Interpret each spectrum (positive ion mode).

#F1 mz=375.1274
[(93.0670, 24); (105.0700, 61) [C8H9+]; (121.0631, 94) [C8H9O+]; (125.0592, 27) [C7H9O2+]; (131.0446, 25); (137.0583, 38) [C8H9O2+]; (139.0728, 113) [C8H11O2+]; (143.0309, 73) [C6H7O4+]; (147.0422, 113) [C9H7O2+]; (149.0569, 85) [C9H9O2+]; (167.0684, 259) [C9H11O3+]; (168.0731, 22); (177.0524, 1000) [C10H9O3+]; (178.0552, 81); (179.0559, 21); (195.0625, 105) [C10H11O4+]; (196.0675, 25); (213.0759, 24)]
Call: Putatively Swertiamarin (C16H22O10, [M+H]+): C=CC1C(OC2OC(CO)C(O)C(O)C2O)OC=C2C(=O)OCCC21O A positional isomer or stereoisomer could give the same spectrum. Belongs to Organooxygen compounds. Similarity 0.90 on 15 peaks. Eluted at 167 s.

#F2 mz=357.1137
[(93.0688, 90) [C7H9+]; (103.0527, 65) [C8H7+]; (105.0686, 96) [C8H9+]; (107.0478, 49) [C7H7O+]; (121.0627, 512) [C8H9O+]; (122.0670, 50); (127.0385, 138) [C6H7O3+]; (131.0461, 116); (133.0640, 63) [C9H9O+]; (149.0575, 1000) [C9H9O2+]; (150.0576, 97); (151.0402, 42); (159.0417, 141) [C10H7O2+]; (175.0387, 42); (177.0516, 616) [C10H9O3+]; (178.0560, 68); (179.0694, 54) [C10H11O3+]; (195.0610, 248); (197.0794, 39); (355.1377, 59); (357.1143, 460) [precursor]]
Call: Composition C16H21O9+; not identified further. (p = 1.00). Eluted at 182 s.
Possible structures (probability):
0.32 Gentiopicroside, C=CC1C2=CCOC(=O)C2=COC1OC1OC(CO)C(O)C(O)C1O as [M+H]+
0.07 Swertiamarin, C=CC1C(OC2OC(CO)C(O)C(O)C2O)OC=C2C(=O)OCCC21O as [M+H-H2O]+
0.61 something else

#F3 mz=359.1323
[(95.0479, 22) [C6H7O+]; (97.0268, 35) [C5H5O2+]; (109.0627, 23) [C7H9O+]; (111.0784, 62) [C7H11O+]; (123.0784, 22) [C8H11O+]; (127.0366, 1000) [C6H7O3+]; (128.0408, 50); (133.0653, 22); (151.0372, 51) [C8H7O3+]; (151.0734, 75) [C9H11O2+]; (179.0684, 127) [C10H11O3+]; (197.0787, 340) [C10H13O4+]; (198.0821, 41)]
Call: Putatively sweroside (C16H22O9, [M+H]+): C=CC1C(OC2OC(CO)C(O)C(O)C2O)OC=C2C(=O)OCCC21 No standard was run, so an isomer is possible. Eluted at 192 s.

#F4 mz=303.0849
[(103.0526, 26); (107.0475, 808) [C7H7O+]; (108.0498, 46); (119.0494, 38); (123.0427, 549) [C7H7O2+]; (124.0436, 34); (131.0470, 86) [C9H7O+]; (141.0545, 24); (145.0272, 28); (147.0392, 35); (149.0579, 231) [C9H9O2+]; (152.0090, 76); (153.0154, 84) [C7H5O4+]; (167.0314, 182) [C8H7O4+]; (169.0637, 25); (175.0401, 27); (177.0542, 46) [C10H9O3+]; (181.0681, 26); (197.0574, 37); (198.0664, 25); (209.0552, 26); (211.0717, 26); (221.0563, 32); (226.0611, 83); (229.0838, 1000) [C14H13O3+]; (230.0869, 132); (237.0505, 37); (242.0565, 113); (255.0629, 28); (257.0791, 366) [C15H13O4+]; (258.0827, 38); (269.0441, 253); (270.0466, 152); (285.0739, 254) [C16H13O5+]; (286.0762, 51)]
Call: Likely formula C16H14O6 ([M+H]+, ion C16H15O6+). (p = 0.95). Eluted at 219 s.

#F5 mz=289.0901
[(69.0335, 45) [C4H5O+]; (81.0321, 97) [C5H5O+]; (85.0260, 92) [C4H5O2+]; (95.0468, 24); (97.0270, 201) [C5H5O2+]; (98.9799, 38); (99.0428, 114) [C5H7O2+]; (107.0457, 25); (109.0264, 498) [C6H5O2+]; (110.0299, 37); (111.0418, 54) [C6H7O2+]; (115.0365, 24); (121.0276, 22); (123.0425, 60) [C7H7O2+]; (127.0370, 1000) [C6H7O3+]; (128.0408, 57); (135.0409, 26); (139.0384, 35); (144.0982, 46); (145.0465, 24); (149.0594, 35); (151.0345, 58); (153.0516, 31); (163.0382, 26); (165.0524, 35); (169.0489, 29); (177.0513, 43) [C10H9O3+]; (181.0475, 29); (186.0733, 27); (193.0476, 29); (199.0586, 27); (205.0431, 38); (214.1039, 40); (223.0571, 27); (241.0675, 32); (287.1284, 23)]
Call: Composition C12H17O8+; not identified further. (p = 1.00). Eluted at 18 s.

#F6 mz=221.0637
[(68.9966, 178) [C3HO2+]; (87.0063, 60) [C3H3O3+]; (98.9737, 26); (110.9765, 36); (111.0056, 775) [C5H3O3+]; (112.0073, 33); (115.0354, 133); (129.0154, 223) [C5H5O4+]; (133.0474, 129) [C5H9O4+]; (139.0005, 1000); (140.0007, 48); (157.0109, 54) [C6H5O5+]; (157.0467, 97) [C7H9O4+]]
Call: Likely formula C8H12O7 ([M+H]+, ion C8H13O7+). (p = 1.00). Eluted at 53 s.
Possible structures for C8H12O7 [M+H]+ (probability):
0.40 2-(2-ethoxy-2-oxoethyl)-2-hydroxybutanedioic acid, CCOC(=O)CC(O)(CC(=O)O)C(=O)O
0.04 Citronensauredimethylester, COC(=O)CC(O)(CC(=O)OC)C(=O)O
0.03 3-ethoxycarbonyl-3-hydroxypentanedioic acid, CCOC(=O)C(O)(CC(=O)O)CC(=O)O
0.53 something else

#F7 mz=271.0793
[(81.0316, 190) [C5H5O+]; (95.0482, 84) [C6H7O+]; (97.0278, 123) [C5H5O2+]; (99.0420, 51) [C5H7O2+]; (107.0461, 144); (109.0265, 811) [C6H5O2+]; (110.0328, 73); (121.0258, 50) [C7H5O2+]; (121.0622, 54) [C8H9O+]; (123.0414, 193) [C7H7O2+]; (125.0210, 89) [C6H5O3+]; (127.0363, 66) [C6H7O3+]; (133.0281, 46) [C8H5O2+]; (133.0654, 45); (135.0420, 154) [C8H7O2+]; (137.0218, 130) [C7H5O3+]; (137.0573, 87) [C8H9O2+]; (139.0365, 120) [C7H7O3+]; (147.0410, 123) [C9H7O2+]; (151.0359, 88) [C8H7O3+]; (153.0499, 84); (161.0603, 45); (163.0363, 1000) [C9H7O3+]; (164.0404, 111); (165.0520, 79) [C9H9O3+]; (175.0390, 71); (177.0512, 47) [C10H9O3+]; (179.0314, 50) [C9H7O4+]; (181.0497, 71); (189.0526, 60) [C11H9O3+]; (192.0343, 47); (193.0484, 53) [C10H9O4+]; (205.0477, 53) [C11H9O4+]; (207.0651, 45); (241.0696, 54) [C11H13O6+]; (253.0671, 125) [C12H13O6+]]
Call: Composition C12H15O7+; not identified further. (p = 0.99). Eluted at 23 s.

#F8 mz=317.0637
[(123.0414, 58) [C7H7O2+]; (133.1025, 49); (137.0210, 55) [C7H5O3+]; (137.0574, 66) [C8H9O2+]; (153.0139, 62); (163.0337, 51); (168.0055, 86); (169.0120, 76) [C7H5O5+]; (183.0237, 49); (191.0342, 48); (199.0227, 57) [C8H7O6+]; (229.0465, 83) [C13H9O4+]; (246.0509, 59); (254.0539, 58); (257.0414, 47) [C14H9O5+]; (258.0501, 69); (261.0392, 67); (261.0764, 62); (271.0594, 125) [C15H11O5+]; (282.0479, 71); (285.0377, 56) [C15H9O6+]; (286.0466, 79); (289.0329, 52) [C14H9O7+]; (299.0589, 128); (302.0412, 362); (303.0390, 51); (304.0565, 153); (315.0832, 123); (317.0623, 1000) [precursor]]
Call: Composition C16H13O7+; not identified further. (p = 0.98). Eluted at 261 s.

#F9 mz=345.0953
[(120.0180, 114); (137.0216, 50); (148.0125, 67); (149.0208, 65) [C8H5O3+]; (164.0447, 222); (166.0240, 166); (167.0313, 208) [C8H7O4+]; (184.0331, 39); (210.0647, 74); (213.0535, 51) [C13H9O3+]; (227.0682, 57) [C14H11O3+]; (238.0606, 113); (241.0479, 109) [C14H9O4+]; (242.0545, 123); (255.0623, 59) [C15H11O4+]; (256.0709, 261); (257.0765, 68); (266.0538, 43); (269.0402, 53) [C15H9O5+]; (270.0499, 190); (282.0497, 40); (283.0572, 46) [C16H11O5+]; (284.0660, 340); (285.0741, 286) [C16H13O5+]; (287.0525, 56) [C15H11O6+]; (298.0450, 71); (299.0531, 48) [C16H11O6+]; (301.0685, 56) [C16H13O6+]; (312.0609, 350); (313.0678, 226) [C17H13O6+]; (314.0739, 50); (315.0477, 155) [C16H11O7+]; (329.0634, 59) [C17H13O7+]; (330.0721, 449); (331.0728, 76); (345.0948, 1000) [precursor]]
Call: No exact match. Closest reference: 4,6-dihydroxy-2-[(4-hydroxy-3,5-dimethoxyphenyl)methylidene]-1-benzofuran-3-one, COc1cc(C=C2Oc3cc(O)cc(O)c3C2=O)cc(OC)c1O ([M+H]+ 331.0812), shifted by +14.0157 (+CH2). 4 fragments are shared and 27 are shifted. So [M+H]+ of C18H16O7. Probably one more CH2 (methylated form or homolog); the site is not known. The scaffold is a hypothesis. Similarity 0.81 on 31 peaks. Eluted at 262 s.

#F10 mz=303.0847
[(105.0677, 44) [C8H9+]; (107.0477, 1000) [C7H7O+]; (108.0493, 46); (121.0250, 46); (123.0428, 640) [C7H7O2+]; (131.0463, 62) [C9H7O+]; (137.0578, 66) [C8H9O2+]; (145.0285, 83); (147.0412, 64) [C9H7O2+]; (148.0463, 56); (149.0208, 44) [C8H5O3+]; (149.0555, 65); (153.0148, 70); (163.0366, 171) [C9H7O3+]; (167.0306, 175) [C8H7O4+]; (173.0229, 55); (175.0342, 47); (176.0453, 45); (181.0673, 76); (191.0321, 598) [C10H7O4+]; (192.0345, 67); (197.0569, 61) [C13H9O2+]; (209.0456, 99); (213.0500, 88); (226.0590, 122); (227.0669, 91) [C14H11O3+]; (229.0840, 701) [C14H13O3+]; (230.0861, 83); (239.0738, 47); (242.0532, 125); (253.0524, 45); (255.0606, 52) [C15H11O4+]; (257.0794, 272) [C15H13O4+]; (269.0403, 148) [C15H9O5+]; (270.0488, 242); (285.0732, 298) [C16H13O5+]]
Call: Likely formula C16H14O6 ([M+H]+, ion C16H15O6+). (p = 0.95). Eluted at 221 s.

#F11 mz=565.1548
[(151.0365, 35); (269.0813, 41); (271.0590, 49) [C15H11O5+]; (283.0588, 358) [C16H11O5+]; (284.0642, 134); (295.0586, 56) [C17H11O5+]; (295.1860, 64); (307.0551, 42) [C18H11O5+]; (309.0744, 41) [C18H13O5+]; (313.0692, 1000) [C17H13O6+]; (314.0728, 189); (315.0764, 51); (323.0909, 77) [C12H19O10+]; (337.0694, 329) [C19H13O6+]; (338.0727, 74); (339.1064, 64); (343.0803, 65); (349.0681, 78); (351.0883, 46) [C13H19O11+]; (361.0734, 38) [C14H17O11+]; (367.0799, 201); (368.0861, 65); (379.0779, 238); (380.0875, 59); (397.0911, 359) [C14H21O13+]; (398.0938, 88); (415.1023, 357) [C14H23O14+]; (416.1074, 104); (433.1106, 255) [C21H21O10+]; (434.1095, 63); (563.1385, 214); (565.1530, 106) [precursor]]
Call: Isovitexin 2''-O-arabinoside, C26H28O14, [M+H]+, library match (level 2). SMILES O=c1cc(-c2ccc(O)cc2)oc2cc(O)c(C3OC(CO)C(O)C(O)C3OC3OCC(O)C(O)C3O)c(O)c12 The isomer O=c1c(-c2ccc(O)cc2)coc2c(C3OC(CO)C(O)C(OC4OCC(O)C(O)C4O)C3O)c(O)cc(O)c12 fits about as well. (Phenylpropanoids and polyketides / Flavonoids). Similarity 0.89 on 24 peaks. Eluted at 225 s.

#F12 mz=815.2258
[(103.0378, 20); (109.0272, 32); (127.0368, 201) [C6H7O3+]; (145.0479, 77) [C6H9O4+]; (187.0581, 39); (271.0791, 74) [C12H15O7+]; (289.0900, 29); (347.0751, 1000); (348.0778, 184); (349.0802, 31)]
Call: Composition C35H43O22+; not identified further. (p = 0.97). Eluted at 240 s.

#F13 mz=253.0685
[(81.0331, 206) [C5H5O+]; (91.0539, 39); (95.0471, 35); (97.0271, 194) [C5H5O2+]; (98.9744, 99); (105.0685, 98) [C8H9+]; (107.0474, 117) [C7H7O+]; (109.0263, 1000) [C6H5O2+]; (110.0319, 66); (115.0513, 59); (116.9826, 44); (119.0466, 58) [C8H7O+]; (120.0786, 34); (121.0266, 72) [C7H5O2+]; (123.0425, 80) [C7H7O2+]; (127.0379, 55) [C6H7O3+]; (131.0479, 75) [C9H7O+]; (132.0540, 41); (135.0438, 154) [C8H7O2+]; (137.0184, 86); (137.0596, 47) [C8H9O2+]; (139.0371, 51) [C7H7O3+]; (147.0427, 98) [C9H7O2+]; (149.0806, 71); (151.0359, 35); (153.0502, 40); (160.0476, 34); (161.0569, 50) [C10H9O2+]; (163.0367, 87) [C9H7O3+]; (165.0719, 45); (166.0875, 36); (175.0385, 54) [C10H7O3+]; (177.0534, 55) [C10H9O3+]; (181.0461, 50) [C9H9O4+]; (182.9946, 37)]
Call: Composition C12H13O6+; not identified further. (p = 0.98). Eluted at 28 s.

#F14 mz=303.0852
[(103.0523, 197) [C8H7+]; (109.0255, 20); (127.0374, 37); (131.0461, 747); (132.0509, 51); (148.0499, 23); (149.0576, 1000) [C9H9O2+]; (150.0620, 102); (177.0523, 79) [C10H9O3+]; (178.0546, 22); (193.0628, 22); (197.0566, 22); (237.0492, 23); (239.0660, 23); (255.0637, 36); (265.0460, 27); (267.0593, 30)]
Call: Likely formula C16H14O6 ([M+H]+, ion C16H15O6+). (p = 0.98). Eluted at 64 s.
Possible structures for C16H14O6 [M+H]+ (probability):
0.10 Hematoxylin, Oc1cc2c(cc1O)C1c3ccc(O)c(O)c3OCC1(O)C2
0.90 something else

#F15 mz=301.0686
[(123.0422, 63) [C7H7O2+]; (137.0232, 51) [C7H5O3+]; (137.0557, 74); (147.0382, 75); (153.0148, 219); (163.0356, 67); (167.0316, 60) [C8H7O4+]; (169.0648, 52); (177.0537, 192) [C10H9O3+]; (185.0580, 79) [C12H9O2+]; (212.0446, 78); (213.0539, 126) [C13H9O3+]; (217.0827, 57) [C13H13O3+]; (227.0648, 60); (240.0382, 51); (241.0476, 216) [C14H9O4+]; (245.0772, 92) [C14H13O4+]; (255.0619, 94) [C15H11O4+]; (256.0751, 54); (258.0498, 127); (269.0449, 96); (271.0976, 59); (283.0567, 68) [C16H11O5+]; (286.0442, 301); (287.0501, 57); (288.0490, 53); (301.0684, 1000) [precursor]]
Call: Composition C16H13O6+; not identified further. (p = 1.00). Eluted at 250 s.

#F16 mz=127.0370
[(69.0336, 70) [C4H5O+]; (81.0325, 781) [C5H5O+]; (82.0364, 36); (97.0269, 43) [C5H5O2+]; (109.0264, 1000) [C6H5O2+]; (110.0319, 106)]
Call: Composition C6H7O3+; not identified further. (p = 1.00). Eluted at 36 s.

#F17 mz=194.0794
[(91.0535, 83) [C7H7+]; (106.0628, 39); (107.0477, 39); (117.0558, 176); (118.0624, 218) [C8H8N+]; (119.0679, 33); (120.0425, 47) [C7H6NO+]; (135.0412, 107) [C8H7O2+]; (138.0643, 56); (146.0574, 706) [C9H8NO+]; (147.0647, 65); (150.0519, 96) [C8H8NO2+]; (164.0680, 54) [C9H10NO2+]; (176.0697, 1000) [C10H10NO2+]; (177.0649, 58); (178.0495, 46); (179.0591, 80); (192.0987, 29); (194.0801, 290) [precursor]]
Call: Likely formula C10H11NO3 ([M+H]+, ion C10H12NO3+). (p = 0.77). Eluted at 45 s.
Possible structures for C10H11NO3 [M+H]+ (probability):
0.10 5,6,7,8-tetrahydro-[1,3]dioxolo[4,5-g]quinolin-7-ol, OC1CNc2cc3c(cc2C1)OCO3
0.05 5,6,7,8-tetrahydro-[1,3]dioxolo[4,5-g]quinolin-6-ol, OC1CCc2cc3c(cc2N1)OCO3
0.03 CN1CC(O)c2cc3c(cc21)OCO3 (in silico)
0.82 something else

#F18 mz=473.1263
[(127.0397, 24); (182.0330, 15); (191.0254, 15); (217.0475, 14) [C12H9O4+]; (222.0355, 16); (225.0070, 20); (236.0440, 39); (275.0739, 24) [C11H15O8+]; (293.0634, 48); (294.0656, 29); (311.0722, 122); (312.0775, 30); (347.0900, 25) [C12H20NaO10+]; (383.0967, 38); (413.1024, 28); (455.1093, 32) [C18H24NaO12+]; (473.1255, 1000) [precursor]]
Call: Composition C18H26NaO13+; not identified further. This ion alone may not settle the call. (p = 0.90). Eluted at 38 s.

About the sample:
Source given for the study: food metagenome
MS platform: maXis
Study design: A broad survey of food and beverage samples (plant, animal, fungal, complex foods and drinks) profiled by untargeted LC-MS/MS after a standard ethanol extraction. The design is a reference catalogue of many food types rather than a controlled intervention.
Sample: material: beverage; method: C18 reverse phase UHPLC, ESI positive, Bruker maXis impact HD; extract: ethanol-water (9:1); setting: liquid; food category: beverage_alcoholic
Dataset: GFOP - Food - Beverage - Data set 1
